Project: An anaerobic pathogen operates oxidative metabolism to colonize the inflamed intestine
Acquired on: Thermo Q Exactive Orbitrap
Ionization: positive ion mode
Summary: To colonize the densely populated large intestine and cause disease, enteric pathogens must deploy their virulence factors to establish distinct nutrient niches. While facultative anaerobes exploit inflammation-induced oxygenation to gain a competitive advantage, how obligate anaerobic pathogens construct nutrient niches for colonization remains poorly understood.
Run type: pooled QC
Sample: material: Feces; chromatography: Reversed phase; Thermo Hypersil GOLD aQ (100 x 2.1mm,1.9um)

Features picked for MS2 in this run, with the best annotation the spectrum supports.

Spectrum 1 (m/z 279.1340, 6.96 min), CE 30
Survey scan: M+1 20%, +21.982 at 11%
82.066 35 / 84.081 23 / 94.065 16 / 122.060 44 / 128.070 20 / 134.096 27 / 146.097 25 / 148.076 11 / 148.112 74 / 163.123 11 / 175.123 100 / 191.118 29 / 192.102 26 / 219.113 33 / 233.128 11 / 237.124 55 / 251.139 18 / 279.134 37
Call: Fragment formulas: 237.124 C12H17N2O3+, 175.123 C11H15N2+, 148.112 C10H14N+, 122.060 C7H8NO+. Ion formula probably C14H19N2O4+. (p = 0.52)

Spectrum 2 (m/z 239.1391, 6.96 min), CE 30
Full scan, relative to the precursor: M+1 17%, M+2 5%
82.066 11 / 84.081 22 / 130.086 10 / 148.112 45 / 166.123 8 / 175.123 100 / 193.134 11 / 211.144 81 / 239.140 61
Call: Fragment formulas: 211.144 C11H19N2O2+, 175.123 C11H15N2+, 148.112 C10H14N+, 84.081 C5H10N+. Ion formula probably C12H19N2O3+. Likely class: Carboxylic acids and derivatives. (p = 0.82).
Candidates for C12H18N2O3 [M+H]+, with the chance of each: 2-amino-6-(2-formyl-5-methylpyrrol-1-yl)hexanoic acid, Cc1ccc(C=O)n1CCCCC(N)C(=O)O (in silico) 0.19 | other 0.81

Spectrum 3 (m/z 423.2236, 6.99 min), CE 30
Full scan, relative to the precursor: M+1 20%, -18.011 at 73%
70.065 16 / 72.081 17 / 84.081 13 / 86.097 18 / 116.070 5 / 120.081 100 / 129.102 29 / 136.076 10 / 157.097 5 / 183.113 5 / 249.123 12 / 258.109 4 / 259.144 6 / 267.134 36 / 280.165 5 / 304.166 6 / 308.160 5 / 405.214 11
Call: Fragment formulas: 267.134 C13H19N2O4+, 120.081 C8H10N+. Ion C20H31N4O6+, likely [M+H]+ of C20H30N4O6; structure open. (p = 0.96)

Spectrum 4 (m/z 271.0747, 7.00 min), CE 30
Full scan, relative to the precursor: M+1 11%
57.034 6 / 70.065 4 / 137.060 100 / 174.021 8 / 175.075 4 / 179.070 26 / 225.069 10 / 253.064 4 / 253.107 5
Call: Peaks explained: 225.069 C10H13N2O2S+, 179.070 C10H11O3+, 174.021 C6H8NO3S+, 137.060 C8H9O2+. Ion formula probably C11H15N2O4S+. (p = 0.80)

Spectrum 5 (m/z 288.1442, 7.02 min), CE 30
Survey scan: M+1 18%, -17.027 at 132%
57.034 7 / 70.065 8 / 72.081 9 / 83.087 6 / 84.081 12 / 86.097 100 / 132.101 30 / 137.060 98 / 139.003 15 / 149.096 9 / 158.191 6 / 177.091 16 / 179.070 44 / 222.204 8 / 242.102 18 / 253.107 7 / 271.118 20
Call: Fragments: 271.118 C13H19O6+, 242.102 C11H16NO5+, 179.070 C10H11O3+, 177.091 C11H13O2+, 149.096 C10H13O+, 137.060 C8H9O2+. Composition C13H22NO6+; not identified further. (p = 0.97)

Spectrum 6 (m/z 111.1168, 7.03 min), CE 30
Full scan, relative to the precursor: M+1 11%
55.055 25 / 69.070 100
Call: Fragment formulas: 69.070 C5H9+, 55.055 C4H7+. Composition C8H15+; not identified further. (p = 1.00)

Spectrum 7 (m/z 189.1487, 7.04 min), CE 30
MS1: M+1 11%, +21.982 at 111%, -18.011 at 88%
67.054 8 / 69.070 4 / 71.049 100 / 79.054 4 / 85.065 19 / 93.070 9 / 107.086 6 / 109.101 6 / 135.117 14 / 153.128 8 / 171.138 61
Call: Fragments: 171.138 C10H19O2+, 71.049 C4H7O+. Ion C10H21O3+, likely [M+H]+ of C10H20O3; structure open. (p = 0.97).
Candidates for C10H20O3 [M+H]+, with the chance of each: 10-Hydroxydecanoic acid, O=C(O)CCCCCCCCCO 0.06 | 2,6-Dimethyl-7-octene-2,3,6-triol, C=CC(C)(O)CCC(O)C(C)(C)O 0.04 | other 0.90

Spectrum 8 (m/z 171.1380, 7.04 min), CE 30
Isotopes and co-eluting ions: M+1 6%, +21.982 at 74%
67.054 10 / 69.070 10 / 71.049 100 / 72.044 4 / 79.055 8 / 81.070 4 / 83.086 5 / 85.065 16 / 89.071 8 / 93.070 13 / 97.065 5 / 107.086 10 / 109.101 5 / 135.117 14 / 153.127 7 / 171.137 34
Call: Main product ions: 85.065 C5H9O+, 71.049 C4H7O+. Composition C10H19O2+; not identified further. May be an in-source fragment. (p = 1.00)

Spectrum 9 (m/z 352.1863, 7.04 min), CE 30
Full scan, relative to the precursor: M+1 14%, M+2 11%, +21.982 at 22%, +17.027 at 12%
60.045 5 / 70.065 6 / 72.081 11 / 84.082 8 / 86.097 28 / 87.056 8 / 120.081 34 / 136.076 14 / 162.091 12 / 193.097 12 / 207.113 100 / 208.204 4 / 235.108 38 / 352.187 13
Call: Fragment formulas: 235.108 C12H15N2O3+, 207.113 C11H15N2O2+, 120.081 C8H10N+, 86.097 C5H12N+. Ion C17H26N3O5+, likely [M+H]+ of C17H25N3O5; structure open. (p = 0.97)

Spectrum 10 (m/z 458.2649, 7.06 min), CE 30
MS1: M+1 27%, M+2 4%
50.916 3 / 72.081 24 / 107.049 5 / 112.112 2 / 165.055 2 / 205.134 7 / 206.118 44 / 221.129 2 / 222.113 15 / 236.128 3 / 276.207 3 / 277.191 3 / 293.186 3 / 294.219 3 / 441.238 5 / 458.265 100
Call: Fragments: 222.113 C12H16NO3+, 206.118 C12H16NO2+, 205.134 C12H17N2O+, 72.081 C4H10N+. Ion C25H36N3O5+, likely [M+H]+ of C25H35N3O5; structure open. Likely class: Phenols. (p = 0.99).
Candidates for C25H35N3O5 [M+H]+, with the chance of each: NCCCCN(CCCNC(=O)CCc1ccc(O)cc1)C(=O)CCc1ccc(O)c(O)c1 (in silico) 0.10 | NCCCCN(CCCNC(=O)CCc1ccc(O)c(O)c1)C(=O)CCc1ccc(O)cc1 (in silico) 0.06 | other 0.84

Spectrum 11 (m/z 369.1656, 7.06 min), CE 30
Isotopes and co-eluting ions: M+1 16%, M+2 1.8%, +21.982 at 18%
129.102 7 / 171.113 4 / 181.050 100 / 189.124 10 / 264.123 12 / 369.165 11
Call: Assigned ions: 264.123 C14H18NO4+, 189.124 C8H17N2O3+, 181.050 C9H9O4+, 129.102 C6H13N2O+. Ion C17H25N2O7+, likely [M+H]+ of C17H24N2O7; structure open. (p = 0.99).
Candidates for C17H24N2O7 [M+H]+, with the chance of each: COc1cc(C(=O)NCCCCC(NC(C)=O)C(=O)O)cc(OC)c1O (in silico) 0.21 | other 0.79

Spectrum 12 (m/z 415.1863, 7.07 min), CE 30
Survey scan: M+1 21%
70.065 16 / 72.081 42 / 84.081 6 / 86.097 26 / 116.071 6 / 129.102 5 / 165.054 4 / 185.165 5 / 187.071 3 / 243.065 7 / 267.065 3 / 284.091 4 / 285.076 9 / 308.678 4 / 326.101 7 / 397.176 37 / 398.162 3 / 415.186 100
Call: Fragment formulas: 397.176 C22H25N2O5+, 285.076 C16H13O5+, 243.065 C14H11O4+, 86.097 C5H12N+, 72.081 C4H10N+, 70.065 C4H8N+. Ion C22H27N2O6+, likely [M+H]+ of C22H26N2O6; structure open. (p = 0.79).
Candidates for C22H26N2O6 [M+H]+, with the chance of each: CC(=O)c1c(O)c(C)c(O)c2c1OC1=CC(=O)C(=C(C)NCCCCN)C(=O)C12C 0.48 | other 0.52

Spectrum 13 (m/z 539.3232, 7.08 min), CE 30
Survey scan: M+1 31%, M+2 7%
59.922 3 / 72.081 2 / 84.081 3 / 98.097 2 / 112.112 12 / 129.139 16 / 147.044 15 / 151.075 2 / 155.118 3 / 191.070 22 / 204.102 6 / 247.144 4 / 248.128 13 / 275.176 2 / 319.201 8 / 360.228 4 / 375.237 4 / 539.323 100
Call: Fragments: 191.070 C11H11O3+, 147.044 C9H7O2+, 129.139 C7H17N2+. Ion C30H43N4O5+, likely [M+H]+ of C30H42N4O5; structure open. (p = 0.96).
Candidates for C30H42N4O5 [M+H]+, with the chance of each: COc1ccc(C=CC(=O)N2CCCCNCCCNC(c3ccc(O)cc3)CC(=O)NCCC2)cc1OC (in silico) 0.13 | other 0.87

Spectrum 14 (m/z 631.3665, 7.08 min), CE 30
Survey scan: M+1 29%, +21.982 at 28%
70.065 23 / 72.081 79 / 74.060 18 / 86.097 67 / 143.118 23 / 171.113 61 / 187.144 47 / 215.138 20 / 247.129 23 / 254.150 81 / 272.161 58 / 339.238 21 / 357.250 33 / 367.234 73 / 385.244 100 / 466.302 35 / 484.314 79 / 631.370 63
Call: Fragments: 254.150 C12H20N3O3+, 86.097 C5H12N+, 72.081 C4H10N+. Ion C28H51N6O10+, likely [M+H]+ of C28H50N6O10; structure open. (p = 1.00)

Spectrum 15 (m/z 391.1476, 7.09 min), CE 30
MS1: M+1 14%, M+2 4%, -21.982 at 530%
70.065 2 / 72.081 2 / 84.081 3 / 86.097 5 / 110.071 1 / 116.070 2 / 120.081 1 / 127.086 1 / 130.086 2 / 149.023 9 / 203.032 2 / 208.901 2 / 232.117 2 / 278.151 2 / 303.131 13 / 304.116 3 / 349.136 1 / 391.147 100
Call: Ion C17H24N2NaO7+, likely [M+Na]+ of C17H24N2O7; structure open. This ion alone may not settle the call. (p = 0.93)

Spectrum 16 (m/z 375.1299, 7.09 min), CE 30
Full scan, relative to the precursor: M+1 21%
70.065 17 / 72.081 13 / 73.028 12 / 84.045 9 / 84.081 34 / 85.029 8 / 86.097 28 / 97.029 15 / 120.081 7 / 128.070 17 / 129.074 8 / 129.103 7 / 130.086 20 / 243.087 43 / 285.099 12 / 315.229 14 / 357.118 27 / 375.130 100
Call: Fragments: 130.086 C6H12NO2+, 128.070 C6H10NO2+, 86.097 C5H12N+, 84.081 C5H10N+. Ion C17H19N4O6+, likely [M+H]+ of C17H18N4O6; structure open. Likely class: Pteridines and derivatives. (p = 0.86).
Candidates for C17H18N4O6 [M+H]+, with the chance of each: Vitamin B2 aldehyde, Cc1cc2nc3c(=O)[nH]c(=O)nc-3n(CC(O)C(O)C(O)C=O)c2cc1C 0.18 | Cc1cc2nc3c(=O)[nH]c(=O)nc-3n(CC3OC(O)C(O)C3O)c2cc1C 0.09 | other 0.73

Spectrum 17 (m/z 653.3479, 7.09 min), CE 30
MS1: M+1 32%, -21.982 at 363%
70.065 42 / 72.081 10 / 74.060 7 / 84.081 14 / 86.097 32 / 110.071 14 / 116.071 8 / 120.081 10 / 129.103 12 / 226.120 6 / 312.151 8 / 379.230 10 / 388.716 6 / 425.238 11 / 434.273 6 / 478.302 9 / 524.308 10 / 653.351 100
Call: Ion C28H50N6NaO10+, likely [M+Na]+ of C28H50N6O10; structure open. This ion alone may not settle the call. (p = 0.93)

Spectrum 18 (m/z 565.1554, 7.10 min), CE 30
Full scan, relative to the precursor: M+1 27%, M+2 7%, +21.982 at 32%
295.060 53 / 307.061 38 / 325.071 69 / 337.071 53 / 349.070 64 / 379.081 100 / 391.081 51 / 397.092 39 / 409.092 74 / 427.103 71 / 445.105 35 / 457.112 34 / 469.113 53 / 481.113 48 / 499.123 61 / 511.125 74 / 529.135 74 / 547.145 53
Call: Not annotated.

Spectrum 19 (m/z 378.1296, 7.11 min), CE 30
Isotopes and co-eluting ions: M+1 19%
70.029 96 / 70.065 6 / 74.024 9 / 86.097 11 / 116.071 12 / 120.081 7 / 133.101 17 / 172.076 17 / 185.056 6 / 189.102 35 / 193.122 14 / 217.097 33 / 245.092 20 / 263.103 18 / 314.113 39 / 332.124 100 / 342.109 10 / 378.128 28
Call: Fragment formulas: 332.124 C16H18N3O5+, 314.113 C16H16N3O4+, 189.102 C11H13N2O+, 70.029 C3H4NO+. Ion C17H20N3O7+, likely [M+H]+ of C17H19N3O7; structure open. (p = 0.76).
Candidates for C17H19N3O7 [M+H]+, with the chance of each: O=C(O)CC(NC(=O)CC1NC(=O)C(Cc2ccccc2)NC1=O)C(=O)O 0.15 | O=C(O)CC1NC(=O)C(CC(=O)O)NC(=O)C(Cc2ccccc2)NC1=O (in silico) 0.04 | other 0.81

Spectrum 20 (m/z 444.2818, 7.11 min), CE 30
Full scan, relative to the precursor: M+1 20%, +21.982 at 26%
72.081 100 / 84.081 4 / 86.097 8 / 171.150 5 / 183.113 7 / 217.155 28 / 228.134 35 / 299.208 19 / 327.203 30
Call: Assigned ions: 327.203 C15H27N4O4+, 228.134 C10H18N3O3+, 72.081 C4H10N+. Ion C20H38N5O6+, likely [M+H]+ of C20H37N5O6; structure open. (p = 0.97)

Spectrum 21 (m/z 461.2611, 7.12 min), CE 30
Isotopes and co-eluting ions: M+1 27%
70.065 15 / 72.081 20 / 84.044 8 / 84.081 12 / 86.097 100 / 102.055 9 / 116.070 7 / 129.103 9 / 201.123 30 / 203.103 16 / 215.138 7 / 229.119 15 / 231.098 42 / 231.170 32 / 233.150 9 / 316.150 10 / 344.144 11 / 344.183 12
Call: Main product ions: 231.170 C11H23N2O3+, 231.098 C9H15N2O5+, 86.097 C5H12N+. Ion C20H37N4O8+, likely [M+H]+ of C20H36N4O8; structure open. (p = 0.95)

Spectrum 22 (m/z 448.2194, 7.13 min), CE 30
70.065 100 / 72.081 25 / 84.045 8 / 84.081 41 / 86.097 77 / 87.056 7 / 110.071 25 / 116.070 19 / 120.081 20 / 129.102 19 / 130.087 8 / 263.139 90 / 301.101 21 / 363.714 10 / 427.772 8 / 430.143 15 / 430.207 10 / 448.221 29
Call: Fragments: 263.139 C14H19N2O3+, 70.065 C4H8N+. Ion C21H30N5O6+, likely [M+H]+ of C21H29N5O6; structure open. (p = 0.95).
Candidates for C21H29N5O6 [M+H]+, with the chance of each: CC(NC(=O)C(N)CC(N)=O)C(=O)N1CCCC1C(=O)NC(Cc1ccccc1)C(=O)O (in silico) 0.13 | NCC(=O)NC(CCC(N)=O)C(=O)N1CCCC1C(=O)NC(Cc1ccccc1)C(=O)O 0.10 | other 0.77

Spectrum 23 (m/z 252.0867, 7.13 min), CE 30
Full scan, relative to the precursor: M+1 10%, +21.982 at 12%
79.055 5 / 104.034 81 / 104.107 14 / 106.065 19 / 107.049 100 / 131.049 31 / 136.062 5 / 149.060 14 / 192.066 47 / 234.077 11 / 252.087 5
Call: Ion C12H14NO5+, likely [M+H]+ of C12H13NO5; structure open. (p = 0.99).
Candidates for C12H13NO5 [M+H]+, with the chance of each: O=C(O)CC(=O)NC(CC(=O)O)c1ccccc1 (in silico) 0.21 | other 0.79

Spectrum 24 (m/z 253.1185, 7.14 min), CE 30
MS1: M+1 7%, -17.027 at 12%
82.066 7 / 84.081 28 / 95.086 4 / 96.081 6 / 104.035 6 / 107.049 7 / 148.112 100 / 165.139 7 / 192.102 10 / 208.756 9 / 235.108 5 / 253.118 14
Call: Fragment formulas: 192.102 C11H14NO2+, 148.112 C10H14N+, 84.081 C5H10N+. Ion formula probably C12H17N2O4+. (p = 0.89)

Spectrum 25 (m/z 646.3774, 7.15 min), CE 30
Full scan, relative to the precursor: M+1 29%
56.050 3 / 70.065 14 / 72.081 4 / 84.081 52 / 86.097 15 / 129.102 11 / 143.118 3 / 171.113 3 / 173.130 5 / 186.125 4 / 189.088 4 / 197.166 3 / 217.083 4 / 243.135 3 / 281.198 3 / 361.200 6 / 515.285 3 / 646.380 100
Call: Fragment formulas: 129.102 C6H13N2O+, 86.097 C5H12N+, 84.081 C5H10N+, 70.065 C4H8N+. Ion C28H52N7O10+, likely [M+H]+ of C28H51N7O10; structure open. (p = 0.98)

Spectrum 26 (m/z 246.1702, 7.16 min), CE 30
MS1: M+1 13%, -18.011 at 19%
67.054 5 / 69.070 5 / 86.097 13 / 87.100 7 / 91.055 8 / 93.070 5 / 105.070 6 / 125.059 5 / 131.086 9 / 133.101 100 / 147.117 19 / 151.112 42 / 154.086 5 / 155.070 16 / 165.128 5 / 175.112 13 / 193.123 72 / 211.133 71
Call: Peaks explained: 211.133 C12H19O3+, 193.123 C12H17O2+, 175.112 C12H15O+, 151.112 C10H15O+, 147.117 C11H15+, 133.101 C10H13+. Ion C12H24NO4+, likely [M+NH4]+ of C12H20O4; structure open. (p = 0.95)

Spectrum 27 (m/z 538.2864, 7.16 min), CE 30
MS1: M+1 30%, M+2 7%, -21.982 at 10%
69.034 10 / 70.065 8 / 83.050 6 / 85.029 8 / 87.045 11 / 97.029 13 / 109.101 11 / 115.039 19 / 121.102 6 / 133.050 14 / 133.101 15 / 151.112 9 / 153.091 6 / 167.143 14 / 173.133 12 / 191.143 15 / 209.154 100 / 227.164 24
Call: Main product ions: 227.164 C13H23O3+, 209.154 C13H21O2+, 191.143 C13H19O+, 115.039 C5H7O3+. Composition C24H44NO12+; not identified further. (p = 0.99)

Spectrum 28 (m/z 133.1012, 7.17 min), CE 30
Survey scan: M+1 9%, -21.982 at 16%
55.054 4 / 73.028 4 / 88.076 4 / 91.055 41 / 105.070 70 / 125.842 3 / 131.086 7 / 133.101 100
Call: Main product ions: 105.070 C8H9+, 91.055 C7H7+, 55.054 C4H7+. Composition C10H13+; not identified further. May be an in-source fragment. (p = 1.00)

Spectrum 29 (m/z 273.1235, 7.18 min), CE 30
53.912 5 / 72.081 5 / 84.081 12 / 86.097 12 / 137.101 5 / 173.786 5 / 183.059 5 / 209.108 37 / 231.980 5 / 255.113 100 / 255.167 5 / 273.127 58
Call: No confident match or formula.
